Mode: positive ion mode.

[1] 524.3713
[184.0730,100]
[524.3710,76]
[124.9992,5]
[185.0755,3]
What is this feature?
Lipid: LPC 18:0 (C26H54NO7P, [M+H]+). Retention 5.2 min.
Peak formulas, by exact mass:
  524.3710 C26H55NO7P+ (precursor)
  184.0730 C5H15NO4P+
  124.9992 C2H6O4P+

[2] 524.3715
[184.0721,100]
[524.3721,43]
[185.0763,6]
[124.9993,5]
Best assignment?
The ion is C26H55NO7P+. Class: Glycerophospholipids. (p = 1.00). Retention 5.3 min.
Peak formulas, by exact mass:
  524.3721 C26H55NO7P+ (precursor)
  184.0721 C5H15NO4P+
  124.9993 C2H6O4P+

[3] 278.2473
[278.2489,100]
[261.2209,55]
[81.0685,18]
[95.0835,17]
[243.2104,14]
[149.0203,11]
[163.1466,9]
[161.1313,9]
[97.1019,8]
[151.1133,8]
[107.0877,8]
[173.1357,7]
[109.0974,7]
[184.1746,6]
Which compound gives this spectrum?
The ion is C18H32NO+. (p = 0.94). Retention 5.3 min.
Peak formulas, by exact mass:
  278.2489 C18H32NO+ (precursor)
  261.2209 C18H29O+
  243.2104 C18H27+
  163.1466 C12H19+
  161.1313 C12H17+
  97.1019 C7H13+
  81.0685 C6H9+

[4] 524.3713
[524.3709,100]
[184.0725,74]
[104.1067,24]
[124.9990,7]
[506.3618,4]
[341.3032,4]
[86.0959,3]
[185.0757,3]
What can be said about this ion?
Fragments are those of a lysophosphatidylcholine. Mass fits LPC 18:0, C26H54NO7P, as [M+H]+. The spectrum gives chain length, not branching or attachment site. Retention 5.6 min.
Peak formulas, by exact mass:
  524.3709 C26H55NO7P+ (precursor)
  506.3618 C26H53NO6P+
  341.3032 C21H41O3+
  184.0725 C5H15NO4P+
  124.9990 C2H6O4P+
  104.1067 C5H14NO+

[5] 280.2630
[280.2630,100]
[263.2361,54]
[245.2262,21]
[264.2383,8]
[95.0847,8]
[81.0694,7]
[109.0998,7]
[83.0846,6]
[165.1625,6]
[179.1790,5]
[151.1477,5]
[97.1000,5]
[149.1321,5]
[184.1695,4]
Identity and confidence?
The ion is C18H34NO+. (p = 1.00). Retention 6.0 min.
Peak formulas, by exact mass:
  280.2630 C18H34NO+ (precursor)
  263.2361 C18H31O+
  245.2262 C18H29+
  184.1695 C11H22NO+
  179.1790 C13H23+
  165.1625 C12H21+
  151.1477 C11H19+
  149.1321 C11H17+
  109.0998 C8H13+
  97.1000 C7H13+
  95.0847 C7H11+
  83.0846 C6H11+
  81.0694 C6H9+

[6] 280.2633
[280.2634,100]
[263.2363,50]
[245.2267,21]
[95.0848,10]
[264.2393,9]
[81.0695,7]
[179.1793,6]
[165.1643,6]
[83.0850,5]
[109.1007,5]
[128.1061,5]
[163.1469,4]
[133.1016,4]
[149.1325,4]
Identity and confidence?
The ion is C18H34NO+. (p = 1.00). Retention 6.0 min.
Peak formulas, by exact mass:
  280.2634 C18H34NO+ (precursor)
  263.2363 C18H31O+
  245.2267 C18H29+
  179.1793 C13H23+
  165.1643 C12H21+
  163.1469 C12H19+
  149.1325 C11H17+
  133.1016 C10H13+
  128.1061 C7H14NO+
  109.1007 C8H13+
  95.0848 C7H11+
  83.0850 C6H11+
  81.0695 C6H9+

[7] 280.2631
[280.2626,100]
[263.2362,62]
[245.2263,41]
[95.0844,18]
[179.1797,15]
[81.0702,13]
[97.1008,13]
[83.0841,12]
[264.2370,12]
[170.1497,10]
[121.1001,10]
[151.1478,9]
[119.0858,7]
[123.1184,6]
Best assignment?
The ion is C18H34NO+. (p = 0.99). Retention 6.1 min.
Peak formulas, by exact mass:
  280.2626 C18H34NO+ (precursor)
  263.2362 C18H31O+
  245.2263 C18H29+
  179.1797 C13H23+
  151.1478 C11H19+
  121.1001 C9H13+
  119.0858 C9H11+
  97.1008 C7H13+
  95.0844 C7H11+
  83.0841 C6H11+
  81.0702 C6H9+

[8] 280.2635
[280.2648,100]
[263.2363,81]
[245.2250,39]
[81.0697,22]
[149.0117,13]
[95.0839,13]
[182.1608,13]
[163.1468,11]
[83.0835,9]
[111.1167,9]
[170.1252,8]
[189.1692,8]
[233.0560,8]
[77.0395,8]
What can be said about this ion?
The ion is C18H34NO+. (p = 0.99). Retention 6.3 min.
Peak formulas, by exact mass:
  280.2648 C18H34NO+ (precursor)
  263.2363 C18H31O+
  245.2250 C18H29+
  163.1468 C12H19+
  111.1167 C8H15+
  81.0697 C6H9+

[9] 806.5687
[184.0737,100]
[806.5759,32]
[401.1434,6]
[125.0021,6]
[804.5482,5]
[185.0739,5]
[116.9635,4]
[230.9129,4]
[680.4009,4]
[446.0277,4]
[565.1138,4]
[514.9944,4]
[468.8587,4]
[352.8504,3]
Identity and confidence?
phosphatidylcholine; PC 38:6; C46H80NO8P; [M+H]+. Retention 6.4 min.

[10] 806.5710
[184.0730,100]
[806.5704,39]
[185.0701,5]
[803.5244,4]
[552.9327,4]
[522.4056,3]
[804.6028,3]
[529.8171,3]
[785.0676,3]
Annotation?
Level 3: PC 38:6 | C46H80NO8P | [M+H]+. Retention 6.7 min.
Peak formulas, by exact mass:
  806.5704 C46H81NO8P+ (precursor)
  184.0730 C5H15NO4P+

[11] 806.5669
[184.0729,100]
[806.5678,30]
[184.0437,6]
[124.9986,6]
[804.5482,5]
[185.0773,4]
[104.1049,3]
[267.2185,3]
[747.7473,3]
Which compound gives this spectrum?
Lipid: PC 38:6 (C46H80NO8P, [M+H]+). Retention 6.8 min.
Peak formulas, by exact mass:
  806.5678 C46H81NO8P+ (precursor)
  184.0729 C5H15NO4P+
  124.9986 C2H6O4P+

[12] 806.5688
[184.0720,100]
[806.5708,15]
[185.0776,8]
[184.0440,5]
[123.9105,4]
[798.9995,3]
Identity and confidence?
Fragments are those of a phosphatidylcholine. Mass fits PC 38:6, C46H80NO8P, as [M+H]+. Retention 6.8 min.
Peak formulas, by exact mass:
  806.5708 C46H81NO8P+ (precursor)
  184.0720 C5H15NO4P+

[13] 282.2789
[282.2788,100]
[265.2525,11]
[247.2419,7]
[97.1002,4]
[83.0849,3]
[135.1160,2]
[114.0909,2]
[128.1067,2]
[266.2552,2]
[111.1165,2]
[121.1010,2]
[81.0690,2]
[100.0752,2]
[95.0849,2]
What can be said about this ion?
Ion C18H36NO+, likely [M+H]+ of C18H35NO; structure open. Class: Fatty Acyls. (p = 0.86). Retention 6.8 min.
Peak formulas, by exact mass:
  282.2788 C18H36NO+ (precursor)
  265.2525 C18H33O+
  247.2419 C18H31+
  135.1160 C10H15+
  128.1067 C7H14NO+
  121.1010 C9H13+
  114.0909 C6H12NO+
  111.1165 C8H15+
  100.0752 C5H10NO+
  97.1002 C7H13+
  95.0849 C7H11+
  83.0849 C6H11+
  81.0690 C6H9+

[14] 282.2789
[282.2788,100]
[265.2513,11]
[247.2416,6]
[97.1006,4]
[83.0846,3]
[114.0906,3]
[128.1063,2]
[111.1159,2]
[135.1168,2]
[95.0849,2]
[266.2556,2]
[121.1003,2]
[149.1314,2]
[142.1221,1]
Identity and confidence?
Ion C18H36NO+, likely [M+H]+ of C18H35NO; structure open. Class: Fatty Acyls. (p = 0.86). Retention 6.9 min.
Peak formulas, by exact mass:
  282.2788 C18H36NO+ (precursor)
  265.2513 C18H33O+
  247.2416 C18H31+
  149.1314 C11H17+
  142.1221 C8H16NO+
  135.1168 C10H15+
  128.1063 C7H14NO+
  121.1003 C9H13+
  114.0906 C6H12NO+
  111.1159 C8H15+
  97.1006 C7H13+
  95.0849 C7H11+
  83.0846 C6H11+

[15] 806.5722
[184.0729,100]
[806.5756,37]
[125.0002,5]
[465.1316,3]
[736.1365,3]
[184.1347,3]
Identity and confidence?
Level 3: PC 38:6 | C46H80NO8P | [M+H]+. Only the total of carbons and double bonds is known. Retention 7.0 min.
Peak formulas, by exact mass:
  806.5756 C46H81NO8P+ (precursor)
  184.0729 C5H15NO4P+
  125.0002 C2H6O4P+

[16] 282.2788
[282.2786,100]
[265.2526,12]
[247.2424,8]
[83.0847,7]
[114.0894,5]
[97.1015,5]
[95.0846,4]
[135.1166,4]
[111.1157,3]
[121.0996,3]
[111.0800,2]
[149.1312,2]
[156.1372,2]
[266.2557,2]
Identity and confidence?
Ion C18H36NO+, likely [M+H]+ of C18H35NO; structure open. Class: Fatty Acyls. (p = 0.84). Retention 7.0 min.
Peak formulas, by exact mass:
  282.2786 C18H36NO+ (precursor)
  265.2526 C18H33O+
  247.2424 C18H31+
  156.1372 C9H18NO+
  149.1312 C11H17+
  135.1166 C10H15+
  121.0996 C9H13+
  111.1157 C8H15+
  111.0800 C7H11O+
  97.1015 C7H13+
  95.0846 C7H11+
  83.0847 C6H11+

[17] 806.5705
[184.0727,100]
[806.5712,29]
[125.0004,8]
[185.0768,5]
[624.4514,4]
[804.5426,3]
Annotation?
phosphatidylcholine; PC 38:6; C46H80NO8P; [M+H]+. Retention 7.0 min.
Peak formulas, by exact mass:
  806.5712 C46H81NO8P+ (precursor)
  184.0727 C5H15NO4P+
  125.0004 C2H6O4P+

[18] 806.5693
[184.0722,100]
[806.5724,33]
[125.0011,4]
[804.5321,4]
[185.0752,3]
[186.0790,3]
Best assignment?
Lipid: PC 38:6 (C46H80NO8P, [M+H]+). Retention 7.1 min.
Peak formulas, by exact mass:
  806.5724 C46H81NO8P+ (precursor)
  184.0722 C5H15NO4P+

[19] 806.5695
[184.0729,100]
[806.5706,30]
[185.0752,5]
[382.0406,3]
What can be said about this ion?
[M+H]+ of PC 38:6, C46H80NO8P (rule-based lipid annotation). Only the total of carbons and double bonds is known. Retention 7.1 min.
Peak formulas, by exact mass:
  806.5706 C46H81NO8P+ (precursor)
  184.0729 C5H15NO4P+

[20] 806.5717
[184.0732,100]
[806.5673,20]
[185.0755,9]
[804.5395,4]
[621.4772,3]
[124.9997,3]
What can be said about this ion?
Level 3: PC 38:6 | C46H80NO8P | [M+H]+. Sum composition; the individual chains are not resolved. Retention 7.6 min.
Peak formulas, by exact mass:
  806.5673 C46H81NO8P+ (precursor)
  184.0732 C5H15NO4P+

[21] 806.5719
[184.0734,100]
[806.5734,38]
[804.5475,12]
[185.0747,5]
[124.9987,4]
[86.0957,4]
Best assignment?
[M+H]+ of PC 38:6, C46H80NO8P (rule-based lipid annotation). Retention 7.7 min.
Peak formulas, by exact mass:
  806.5734 C46H81NO8P+ (precursor)
  184.0734 C5H15NO4P+
  124.9987 C2H6O4P+

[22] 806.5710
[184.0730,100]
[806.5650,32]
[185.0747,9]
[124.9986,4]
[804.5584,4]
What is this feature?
Level 3: PC 38:6 | C46H80NO8P | [M+H]+. Retention 7.8 min.
Peak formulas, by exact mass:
  806.5650 C46H81NO8P+ (precursor)
  184.0730 C5H15NO4P+
  124.9986 C2H6O4P+

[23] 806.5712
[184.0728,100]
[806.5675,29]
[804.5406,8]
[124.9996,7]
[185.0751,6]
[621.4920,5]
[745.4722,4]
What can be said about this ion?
Lipid: PC 38:6 (C46H80NO8P, [M+H]+). Retention 7.8 min.
Peak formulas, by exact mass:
  806.5675 C46H81NO8P+ (precursor)
  184.0728 C5H15NO4P+
  124.9996 C2H6O4P+

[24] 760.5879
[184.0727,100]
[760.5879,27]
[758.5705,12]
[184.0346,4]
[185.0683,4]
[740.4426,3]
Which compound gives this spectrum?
[M+H]+ of PC 34:1, C42H82NO8P (rule-based lipid annotation). Retention 8.0 min.
Peak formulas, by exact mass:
  760.5879 C42H83NO8P+ (precursor)
  184.0727 C5H15NO4P+

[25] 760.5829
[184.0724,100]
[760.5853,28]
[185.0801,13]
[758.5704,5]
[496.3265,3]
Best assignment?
PC 34:1, C42H82NO8P, [M+H]+; phosphatidylcholine by its class-specific fragments. Retention 8.1 min.
Peak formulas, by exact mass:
  760.5853 C42H83NO8P+ (precursor)
  185.0801 C9H13O4+
  184.0724 C5H15NO4P+

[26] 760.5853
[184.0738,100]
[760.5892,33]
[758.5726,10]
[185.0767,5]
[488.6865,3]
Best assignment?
Level 3: PC 34:1 | C42H82NO8P | [M+H]+. Sum composition; the individual chains are not resolved. Retention 8.1 min.

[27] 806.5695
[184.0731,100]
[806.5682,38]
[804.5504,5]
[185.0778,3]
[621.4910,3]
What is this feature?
PC 38:6, C46H80NO8P, [M+H]+; phosphatidylcholine by its class-specific fragments. Retention 8.2 min.
Peak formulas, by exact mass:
  806.5682 C46H81NO8P+ (precursor)
  184.0731 C5H15NO4P+

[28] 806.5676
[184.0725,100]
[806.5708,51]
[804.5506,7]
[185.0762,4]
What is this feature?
phosphatidylcholine; PC 38:6; C46H80NO8P; [M+H]+. Retention 8.3 min.
Peak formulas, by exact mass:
  806.5708 C46H81NO8P+ (precursor)
  184.0725 C5H15NO4P+

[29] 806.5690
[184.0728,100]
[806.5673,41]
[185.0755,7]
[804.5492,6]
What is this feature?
Lipid: PC 38:6 (C46H80NO8P, [M+H]+). Retention 8.4 min.
Peak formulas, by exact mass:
  806.5673 C46H81NO8P+ (precursor)
  184.0728 C5H15NO4P+

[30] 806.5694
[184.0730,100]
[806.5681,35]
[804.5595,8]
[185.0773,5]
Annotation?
PC 38:6, C46H80NO8P, [M+H]+; phosphatidylcholine by its class-specific fragments. Retention 8.5 min.
Peak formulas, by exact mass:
  806.5681 C46H81NO8P+ (precursor)
  184.0730 C5H15NO4P+

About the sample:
Species: Mus musculus
Mass spectrometer: maXis
Sample metadata: health: autism spectrum disorder model
Dataset: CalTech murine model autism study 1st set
